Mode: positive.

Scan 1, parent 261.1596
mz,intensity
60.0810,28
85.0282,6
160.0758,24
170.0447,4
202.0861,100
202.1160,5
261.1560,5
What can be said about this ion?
Ion formula C15H21N2O2+; adduct and structure open. Class: Carboxylic acids and derivatives. Confidence 1.00. Observed at 9.9 min.

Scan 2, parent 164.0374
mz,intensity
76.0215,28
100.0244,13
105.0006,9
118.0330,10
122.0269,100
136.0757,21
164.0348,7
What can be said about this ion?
N-acetyl-l-cysteine, C5H9NO3S, [M+H]+, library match (level 2). SMILES CC(O)=NC(CS)C(=O)O. Belongs to Carboxylic acids and derivatives. Observed at 9.9 min.

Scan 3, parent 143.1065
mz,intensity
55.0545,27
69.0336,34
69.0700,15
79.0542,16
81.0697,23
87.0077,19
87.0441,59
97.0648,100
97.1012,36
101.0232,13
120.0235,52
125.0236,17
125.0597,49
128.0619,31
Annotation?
Ion formula C8H15O2+; adduct and structure open. Confidence 1.00. Observed at 9.9 min.
Chance of each structure for C8H14O2 [M+H]+: Butyl methacrylate, C=C(C)C(=O)OCCCC, p=0.30; hex-2-enyl acetate, CCCC=CCOC(C)=O, p=0.12; 3-Hexenyl acetate, CCC=CCCOC(C)=O, p=0.11; other, p=0.47

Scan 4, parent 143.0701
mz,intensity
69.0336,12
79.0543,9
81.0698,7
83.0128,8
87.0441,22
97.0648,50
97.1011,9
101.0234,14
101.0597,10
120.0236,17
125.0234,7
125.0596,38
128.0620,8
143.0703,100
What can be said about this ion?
Ion formula C7H11O3+; adduct and structure open. Confidence 1.00. Observed at 9.9 min.

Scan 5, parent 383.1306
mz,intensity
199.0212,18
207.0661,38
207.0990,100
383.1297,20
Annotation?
C16H24NaO9+; most likely C16H24O9 as [M+Na]+. No structure assigned. Confidence 0.99. Observed at 10.0 min.

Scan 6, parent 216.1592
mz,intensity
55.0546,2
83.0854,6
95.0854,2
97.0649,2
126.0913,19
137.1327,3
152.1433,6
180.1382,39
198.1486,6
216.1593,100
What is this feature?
Ion formula C11H22NO3+; adduct and structure open. Confidence 1.00. Observed at 10.0 min.

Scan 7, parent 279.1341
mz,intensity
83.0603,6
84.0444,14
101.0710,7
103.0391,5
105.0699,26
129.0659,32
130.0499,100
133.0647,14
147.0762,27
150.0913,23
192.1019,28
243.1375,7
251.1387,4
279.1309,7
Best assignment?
C14H19N2O4+; most likely C14H18N2O4 as [M+H]+. No structure assigned. Class: Carboxylic acids and derivatives. Confidence 0.94. Observed at 10.0 min.

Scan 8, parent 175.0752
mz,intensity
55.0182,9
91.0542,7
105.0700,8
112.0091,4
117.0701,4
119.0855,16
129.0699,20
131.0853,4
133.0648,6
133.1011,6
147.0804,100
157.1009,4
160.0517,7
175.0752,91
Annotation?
Ion formula C11H11O2+; adduct and structure open. Confidence 1.00. Observed at 10.0 min.

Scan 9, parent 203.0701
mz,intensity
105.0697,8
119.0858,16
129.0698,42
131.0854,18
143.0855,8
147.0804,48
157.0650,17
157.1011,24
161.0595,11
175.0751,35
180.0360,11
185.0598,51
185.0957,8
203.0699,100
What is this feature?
Ion formula C12H11O3+; adduct and structure open. Confidence 1.00. Observed at 10.0 min.

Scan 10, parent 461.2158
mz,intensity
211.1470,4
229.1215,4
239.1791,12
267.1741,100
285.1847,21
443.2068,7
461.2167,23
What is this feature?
Ion formula C25H33O8+; adduct and structure open. Confidence 0.98. Observed at 10.0 min.

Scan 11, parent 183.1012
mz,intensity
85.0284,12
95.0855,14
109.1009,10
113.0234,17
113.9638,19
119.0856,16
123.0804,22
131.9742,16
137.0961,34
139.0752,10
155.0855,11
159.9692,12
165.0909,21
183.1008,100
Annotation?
C10H15O3+; most likely C10H14O3 as [M+H]+. No structure assigned. Confidence 0.84. Observed at 10.0 min.

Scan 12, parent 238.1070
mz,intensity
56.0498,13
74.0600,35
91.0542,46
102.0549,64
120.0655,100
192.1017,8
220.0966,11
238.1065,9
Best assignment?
Level 2: C12H15NO4 | [M+H]+ | CC(O)C(NC(=O)Cc1ccccc1)C(=O)O. Observed at 10.0 min.

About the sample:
Organism or sample type: Homo sapiens
This injection: treatment: nonsmokers; material: urine; method: LC-MS/MS positive, data-dependent MS2 setting IE1
Data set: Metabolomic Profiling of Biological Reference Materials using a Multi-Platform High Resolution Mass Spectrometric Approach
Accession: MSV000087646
